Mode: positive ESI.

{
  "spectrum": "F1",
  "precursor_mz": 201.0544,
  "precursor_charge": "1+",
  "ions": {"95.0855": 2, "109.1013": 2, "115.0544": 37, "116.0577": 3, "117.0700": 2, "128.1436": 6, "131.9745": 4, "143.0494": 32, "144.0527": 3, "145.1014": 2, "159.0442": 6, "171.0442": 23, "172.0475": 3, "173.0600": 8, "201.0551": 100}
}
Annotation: Composition C12H9O3+; not identified further. Eluted at 280 s.
Structure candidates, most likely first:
  0.30 Piperic Acid, O=C(O)C=CC=Cc1ccc2c(c1)OCO2 as [M+H-H2O]+
  0.06 4-(1,3-benzodioxol-5-ylmethylidene)cyclobut-2-en-1-one, O=C1C=CC1=Cc1ccc2c(c1)OCO2 as [M+H]+
  0.64 something else
Fragment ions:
  115.0544 C9H7+ (loss of C3H2O3)
  117.0700 C9H9+ (loss of C3O3)
  143.0494 C10H7O+ (loss of C2H2O2)
  159.0442 C10H7O2+ (loss of C2H2O)
  171.0442 C11H7O2+ (loss of CH2O)
  173.0600 C11H9O2+ (loss of CO)
  201.0551 C12H9O3+ precursor

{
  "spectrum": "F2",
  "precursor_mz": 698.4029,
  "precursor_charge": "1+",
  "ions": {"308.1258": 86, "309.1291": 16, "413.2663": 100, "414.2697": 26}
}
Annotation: No confident match or formula. Eluted at 282 s.

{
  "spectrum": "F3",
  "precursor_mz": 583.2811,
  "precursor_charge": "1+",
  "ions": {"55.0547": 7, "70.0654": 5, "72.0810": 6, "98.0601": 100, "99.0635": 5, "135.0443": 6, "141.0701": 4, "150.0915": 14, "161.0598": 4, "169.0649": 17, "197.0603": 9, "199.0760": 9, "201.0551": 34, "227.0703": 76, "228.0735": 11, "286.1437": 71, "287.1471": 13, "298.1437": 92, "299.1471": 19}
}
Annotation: Composition C35H39N2O6+; not identified further. Eluted at 283 s.
Fragment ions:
  55.0547 C4H7+
  70.0654 C4H8N+
  72.0810 C4H10N+
  98.0601 C5H8NO+
  135.0443 C8H7O2+
  141.0701 C11H9+
  150.0915 C9H12NO+
  161.0598 C10H9O2+
  169.0649 C12H9O+
  197.0603 C13H9O2+
  199.0760 C13H11O2+
  201.0551 C12H9O3+
  227.0703 C14H11O3+
  286.1437 C17H20NO3+
  298.1437 C18H20NO3+

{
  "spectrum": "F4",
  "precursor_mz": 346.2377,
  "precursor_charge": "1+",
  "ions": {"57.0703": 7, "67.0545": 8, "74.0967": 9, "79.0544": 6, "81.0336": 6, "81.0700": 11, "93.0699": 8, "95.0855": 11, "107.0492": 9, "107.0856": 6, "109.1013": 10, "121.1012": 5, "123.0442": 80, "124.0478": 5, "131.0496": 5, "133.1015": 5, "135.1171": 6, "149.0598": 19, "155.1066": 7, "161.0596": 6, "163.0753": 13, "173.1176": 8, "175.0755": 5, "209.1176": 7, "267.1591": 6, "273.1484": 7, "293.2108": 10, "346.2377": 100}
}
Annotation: Likely formula C21H31NO3 ([M+H]+, ion C21H32NO3+). Eluted at 292 s.
Structure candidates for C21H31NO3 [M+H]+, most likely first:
  0.21 CC(C)CNC(=O)C=CC=CCCCCCCc1ccc(O)c(O)c1 (in silico)
  0.79 something else
Fragment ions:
  57.0703 C4H9+
  67.0545 C5H7+
  74.0967 C4H12N+
  79.0544 C6H7+
  81.0336 C5H5O+
  81.0700 C6H9+
  93.0699 C7H9+
  95.0855 C7H11+
  107.0492 C7H7O+
  107.0856 C8H11+
  109.1013 C8H13+
  121.1012 C9H13+
  123.0442 C7H7O2+
  131.0496 C9H7O+
  133.1015 C10H13+
  135.1171 C10H15+
  149.0598 C9H9O2+
  155.1066 C9H15O2+
  161.0596 C10H9O2+
  163.0753 C10H11O2+
  173.1176 C9H17O3+
  175.0755 C11H11O2+
  209.1176 C12H17O3+
  273.1484 C17H21O3+ (loss of C4H11N)
  293.2108 C18H29O3+ (loss of C3H3N)
  346.2377 C21H32NO3+ precursor

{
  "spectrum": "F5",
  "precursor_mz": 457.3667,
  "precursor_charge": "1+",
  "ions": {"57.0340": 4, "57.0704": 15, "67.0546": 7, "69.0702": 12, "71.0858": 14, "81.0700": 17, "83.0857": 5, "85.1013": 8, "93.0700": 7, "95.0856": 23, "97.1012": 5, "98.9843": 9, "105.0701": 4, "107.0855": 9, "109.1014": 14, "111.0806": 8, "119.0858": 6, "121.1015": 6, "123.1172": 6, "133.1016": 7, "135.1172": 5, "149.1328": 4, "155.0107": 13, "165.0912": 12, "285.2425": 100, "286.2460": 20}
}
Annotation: Composition C30H49O3+; not identified further. Eluted at 293 s.
Fragment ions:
  57.0340 C3H5O+
  57.0704 C4H9+
  67.0546 C5H7+
  69.0702 C5H9+
  71.0858 C5H11+
  81.0700 C6H9+
  83.0857 C6H11+
  85.1013 C6H13+
  93.0700 C7H9+
  95.0856 C7H11+
  97.1012 C7H13+
  105.0701 C8H9+
  107.0855 C8H11+
  109.1014 C8H13+
  111.0806 C7H11O+
  119.0858 C9H11+
  121.1015 C9H13+
  123.1172 C9H15+
  133.1016 C10H13+
  135.1172 C10H15+
  149.1328 C11H17+
  165.0912 C10H13O2+
  285.2425 C17H33O3+

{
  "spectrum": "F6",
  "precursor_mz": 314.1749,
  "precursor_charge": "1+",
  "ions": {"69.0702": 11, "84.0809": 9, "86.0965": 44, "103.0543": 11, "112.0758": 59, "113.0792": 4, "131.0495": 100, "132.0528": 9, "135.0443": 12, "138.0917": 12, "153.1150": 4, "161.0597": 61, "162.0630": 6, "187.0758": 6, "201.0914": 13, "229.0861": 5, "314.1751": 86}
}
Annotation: Composition C19H24NO3+; not identified further. Class: Benzodioxoles. Eluted at 299 s.
Fragment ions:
  69.0702 C5H9+
  84.0809 C5H10N+
  86.0965 C5H12N+
  103.0543 C8H7+
  112.0758 C6H10NO+
  131.0495 C9H7O+
  135.0443 C8H7O2+
  138.0917 C8H12NO+
  161.0597 C10H9O2+
  187.0758 C12H11O2+
  201.0914 C13H13O2+
  229.0861 C14H13O3+ (loss of C5H11N)
  314.1751 C19H24NO3+ precursor

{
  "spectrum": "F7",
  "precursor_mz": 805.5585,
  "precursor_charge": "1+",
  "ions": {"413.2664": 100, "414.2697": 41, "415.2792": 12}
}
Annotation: Not annotated. Eluted at 300 s.

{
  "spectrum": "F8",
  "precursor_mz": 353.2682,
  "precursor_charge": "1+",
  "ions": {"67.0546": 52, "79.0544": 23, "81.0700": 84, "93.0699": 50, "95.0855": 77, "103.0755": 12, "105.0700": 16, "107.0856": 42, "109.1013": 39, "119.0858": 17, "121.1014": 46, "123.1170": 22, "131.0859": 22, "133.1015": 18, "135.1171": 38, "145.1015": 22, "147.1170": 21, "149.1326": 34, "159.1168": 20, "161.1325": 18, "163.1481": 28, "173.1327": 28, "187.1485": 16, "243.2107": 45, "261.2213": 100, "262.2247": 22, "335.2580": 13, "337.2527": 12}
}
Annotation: Lipid MG 18:3 (C21H36O4, [M+H]+); chains and positions are not fixed. Eluted at 300 s.
Fragment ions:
  67.0546 C5H7+
  79.0544 C6H7+
  81.0700 C6H9+
  93.0699 C7H9+
  95.0855 C7H11+
  103.0755 C5H11O2+
  105.0700 C8H9+
  107.0856 C8H11+
  109.1013 C8H13+
  119.0858 C9H11+
  121.1014 C9H13+
  123.1170 C9H15+
  131.0859 C10H11+
  133.1015 C10H13+
  135.1171 C10H15+
  145.1015 C11H13+
  147.1170 C11H15+
  149.1326 C11H17+
  159.1168 C12H15+
  161.1325 C12H17+
  163.1481 C12H19+
  173.1327 C13H17+
  187.1485 C14H19+
  243.2107 C18H27+
  261.2213 C18H29O+ (loss of C3H8O3)
  335.2580 C21H35O3+ (loss of H2O)

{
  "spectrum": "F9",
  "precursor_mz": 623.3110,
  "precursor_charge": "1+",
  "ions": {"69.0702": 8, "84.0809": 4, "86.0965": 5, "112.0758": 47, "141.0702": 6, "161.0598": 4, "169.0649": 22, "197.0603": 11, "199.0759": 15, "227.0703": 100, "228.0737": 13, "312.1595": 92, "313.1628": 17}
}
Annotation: Composition C38H43N2O6+; not identified further. Class: Benzodioxoles. Eluted at 301 s.
Fragment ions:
  69.0702 C5H9+
  84.0809 C5H10N+
  86.0965 C5H12N+
  112.0758 C6H10NO+
  141.0702 C11H9+
  161.0598 C10H9O2+
  169.0649 C12H9O+
  197.0603 C13H9O2+
  199.0759 C13H11O2+
  227.0703 C14H11O3+
  312.1595 C19H22NO3+

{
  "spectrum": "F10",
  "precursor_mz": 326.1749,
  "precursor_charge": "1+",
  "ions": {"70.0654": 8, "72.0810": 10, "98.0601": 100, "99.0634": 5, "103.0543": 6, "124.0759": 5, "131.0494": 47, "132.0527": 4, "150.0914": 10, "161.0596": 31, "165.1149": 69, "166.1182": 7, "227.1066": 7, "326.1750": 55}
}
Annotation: Composition C20H24NO3+; not identified further. Class: Benzodioxoles. Eluted at 304 s.
Fragment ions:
  70.0654 C4H8N+
  72.0810 C4H10N+
  98.0601 C5H8NO+
  103.0543 C8H7+
  124.0759 C7H10NO+
  131.0494 C9H7O+
  150.0914 C9H12NO+
  161.0596 C10H9O2+
  165.1149 C10H15NO+•
  227.1066 C15H15O2+ (loss of C5H9NO)
  326.1750 C20H24NO3+ precursor

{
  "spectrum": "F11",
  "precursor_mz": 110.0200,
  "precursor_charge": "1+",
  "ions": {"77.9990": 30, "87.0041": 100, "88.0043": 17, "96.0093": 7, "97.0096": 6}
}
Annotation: No annotation. Eluted at 306 s.

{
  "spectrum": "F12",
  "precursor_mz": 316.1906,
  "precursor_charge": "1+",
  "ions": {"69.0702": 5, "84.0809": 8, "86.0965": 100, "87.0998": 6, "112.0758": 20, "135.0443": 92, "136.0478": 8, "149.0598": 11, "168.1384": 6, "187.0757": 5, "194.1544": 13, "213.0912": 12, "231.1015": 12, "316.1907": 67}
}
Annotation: C19H25NO3, [M+H]+: piperettine or an isomer (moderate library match). O=C(CCCCC=Cc1ccc2c(c1)OCO2)N1CCCCC1. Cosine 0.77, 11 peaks. Eluted at 307 s.
Fragment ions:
  84.0809 C5H10N+
  86.0965 C5H12N+
  112.0758 C6H10NO+
  135.0443 C8H7O2+
  187.0757 C12H11O2+
  194.1544 C12H20NO+
  213.0912 C14H13O2+
  231.1015 C14H15O3+ (loss of C5H11N)
  316.1907 C19H26NO3+ precursor

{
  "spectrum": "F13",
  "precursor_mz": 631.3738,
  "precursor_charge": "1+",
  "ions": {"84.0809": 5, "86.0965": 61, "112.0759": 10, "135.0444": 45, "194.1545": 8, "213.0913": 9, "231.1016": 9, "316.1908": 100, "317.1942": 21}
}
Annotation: Composition C38H51N2O6+; not identified further. Class: Benzodioxoles. Eluted at 308 s.
Fragment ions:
  84.0809 C5H10N+
  86.0965 C5H12N+
  112.0759 C6H10NO+
  135.0444 C8H7O2+
  194.1545 C12H20NO+
  213.0913 C14H13O2+
  231.1016 C14H15O3+
  316.1908 C19H26NO3+

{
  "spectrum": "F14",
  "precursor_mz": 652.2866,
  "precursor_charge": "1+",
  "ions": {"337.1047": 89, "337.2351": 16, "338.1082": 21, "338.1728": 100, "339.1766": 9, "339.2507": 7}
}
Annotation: No annotation. Eluted at 308 s.

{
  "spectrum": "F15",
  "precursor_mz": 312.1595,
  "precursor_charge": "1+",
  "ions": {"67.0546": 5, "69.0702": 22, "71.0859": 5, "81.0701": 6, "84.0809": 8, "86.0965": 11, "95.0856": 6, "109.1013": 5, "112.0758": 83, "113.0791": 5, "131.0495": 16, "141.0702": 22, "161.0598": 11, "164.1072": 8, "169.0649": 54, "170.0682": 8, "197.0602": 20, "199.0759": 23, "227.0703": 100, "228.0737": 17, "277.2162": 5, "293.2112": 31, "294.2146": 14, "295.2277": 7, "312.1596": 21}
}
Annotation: Composition C19H22NO3+; not identified further. Class: Benzodioxoles. Eluted at 311 s.
Fragment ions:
  67.0546 C5H7+
  69.0702 C5H9+
  71.0859 C5H11+
  81.0701 C6H9+
  84.0809 C5H10N+
  86.0965 C5H12N+
  95.0856 C7H11+
  109.1013 C8H13+
  112.0758 C6H10NO+
  131.0495 C9H7O+
  141.0702 C11H9+
  161.0598 C10H9O2+
  164.1072 C10H14NO+
  169.0649 C12H9O+
  197.0602 C13H9O2+
  199.0759 C13H11O2+
  227.0703 C14H11O3+ (loss of C5H11N)
  312.1596 C19H22NO3+ precursor

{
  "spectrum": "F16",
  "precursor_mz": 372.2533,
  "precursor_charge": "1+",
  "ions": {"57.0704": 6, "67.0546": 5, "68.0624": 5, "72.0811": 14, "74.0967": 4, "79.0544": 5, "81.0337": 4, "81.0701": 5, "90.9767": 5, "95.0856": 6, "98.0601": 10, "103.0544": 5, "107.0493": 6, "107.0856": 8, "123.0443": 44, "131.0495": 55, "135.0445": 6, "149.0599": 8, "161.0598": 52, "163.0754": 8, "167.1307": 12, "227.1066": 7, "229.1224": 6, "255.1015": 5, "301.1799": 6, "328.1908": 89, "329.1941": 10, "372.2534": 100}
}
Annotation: Likely formula C23H33NO3 ([M+H]+, ion C23H34NO3+). Eluted at 313 s.
Structure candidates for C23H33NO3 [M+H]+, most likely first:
  0.12 CC(C)CNC(=O)C=CC=CCCCCCCC=Cc1ccc(O)c(O)c1 (in silico)
  0.04 CC(C)CNC(=O)C=CCCCCCCCC=Cc1ccc2c(c1)OCO2
  0.03 O=C(C=CCCCCCCCCC=Cc1ccc(O)c(O)c1)N1CCCC1 (in silico)
  0.81 something else
Fragment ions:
  57.0704 C4H9+
  67.0546 C5H7+
  72.0811 C4H10N+
  74.0967 C4H12N+
  79.0544 C6H7+
  81.0337 C5H5O+
  81.0701 C6H9+
  95.0856 C7H11+
  98.0601 C5H8NO+
  103.0544 C8H7+
  107.0493 C7H7O+
  107.0856 C8H11+
  123.0443 C7H7O2+
  131.0495 C9H7O+
  135.0445 C8H7O2+
  149.0599 C9H9O2+
  161.0598 C10H9O2+
  163.0754 C10H11O2+
  227.1066 C15H15O2+
  229.1224 C15H17O2+
  301.1799 C19H25O3+ (loss of C4H9N)
  328.1908 C20H26NO3+ (loss of C3H8)
  372.2534 C23H34NO3+ precursor

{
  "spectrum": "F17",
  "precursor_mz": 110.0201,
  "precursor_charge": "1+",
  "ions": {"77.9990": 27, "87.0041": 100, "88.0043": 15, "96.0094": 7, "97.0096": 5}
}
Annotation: Unknown. Eluted at 317 s.

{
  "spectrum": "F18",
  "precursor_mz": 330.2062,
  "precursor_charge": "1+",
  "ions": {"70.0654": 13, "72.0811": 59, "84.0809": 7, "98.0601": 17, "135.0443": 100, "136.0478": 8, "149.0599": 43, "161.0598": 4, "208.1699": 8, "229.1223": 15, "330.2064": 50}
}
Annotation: Composition C20H28NO3+; not identified further. Class: Benzodioxoles. Eluted at 320 s.
Fragment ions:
  70.0654 C4H8N+
  72.0811 C4H10N+
  84.0809 C5H10N+
  98.0601 C5H8NO+
  135.0443 C8H7O2+
  149.0599 C9H9O2+
  161.0598 C10H9O2+
  208.1699 C13H22NO+
  229.1223 C15H17O2+
  330.2064 C20H28NO3+ precursor

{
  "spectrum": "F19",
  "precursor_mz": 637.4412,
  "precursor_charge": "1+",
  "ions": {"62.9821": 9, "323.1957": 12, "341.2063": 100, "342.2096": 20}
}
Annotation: Not annotated. Eluted at 326 s.

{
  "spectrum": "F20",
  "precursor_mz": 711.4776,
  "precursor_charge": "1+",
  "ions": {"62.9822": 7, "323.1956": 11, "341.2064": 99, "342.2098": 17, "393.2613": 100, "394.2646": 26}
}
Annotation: Unassigned. Eluted at 327 s.

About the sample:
Sample origin: Homo sapiens
MS platform: Q Exactive
Study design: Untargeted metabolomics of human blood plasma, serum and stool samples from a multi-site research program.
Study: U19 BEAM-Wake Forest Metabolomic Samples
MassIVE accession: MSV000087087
